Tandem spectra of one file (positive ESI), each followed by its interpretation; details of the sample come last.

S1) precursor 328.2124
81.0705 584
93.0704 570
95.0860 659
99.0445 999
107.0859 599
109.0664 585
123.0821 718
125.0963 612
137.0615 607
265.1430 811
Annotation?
Composition C17H30NO5+; not identified further. This ion alone may not settle the call. Confidence 0.91. Elutes at 192 s.
Peak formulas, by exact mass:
- 81.0705 C6H9+
- 93.0704 C7H9+
- 95.0860 C7H11+
- 99.0445 C5H7O2+
- 107.0859 C8H11+
- 265.1430 C15H21O4+ (loss of C2H9NO)

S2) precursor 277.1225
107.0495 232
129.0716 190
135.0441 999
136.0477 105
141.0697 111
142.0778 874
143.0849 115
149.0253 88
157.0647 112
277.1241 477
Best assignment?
Composition C19H17O2+; not identified further. Confidence 0.99. Elutes at 101 s.
Peak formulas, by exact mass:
- 107.0495 C7H7O+
- 135.0441 C8H7O2+
- 141.0697 C11H9+
- 142.0778 C11H10+•
- 143.0849 C11H11+
- 157.0647 C11H9O+
- 277.1241 C19H17O2+ (precursor)

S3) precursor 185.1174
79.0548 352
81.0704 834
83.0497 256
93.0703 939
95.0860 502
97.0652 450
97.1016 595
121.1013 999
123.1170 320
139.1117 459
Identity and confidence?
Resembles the [M+H-H2O]+ spectrum of Brassylic acid (O=C(O)CCCCCCCCCCCC(=O)O, m/z 227.1642); the precursor differs by -C3H6. That gives C10H17O3+. The link is tentative. Elutes at 195 s.
Peak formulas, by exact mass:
- 79.0548 C6H7+
- 81.0704 C6H9+
- 83.0497 C5H7O+
- 93.0703 C7H9+ (loss of C3H8O3)
- 95.0860 C7H11+ (loss of C3H6O3)
- 97.0652 C6H9O+ (loss of C4H8O2)
- 97.1016 C7H13+ (loss of C3H4O3)
- 123.1170 C9H15+ (loss of CH2O3)
- 139.1117 C9H15O+ (loss of CH2O2)

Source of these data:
Listed for the study as a whole: Homo sapiens, environmental samples
Instrument: Orbitrap (Q-Exactive)
Study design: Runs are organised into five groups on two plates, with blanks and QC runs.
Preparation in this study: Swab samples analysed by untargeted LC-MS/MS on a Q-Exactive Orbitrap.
Material: swab
MassIVE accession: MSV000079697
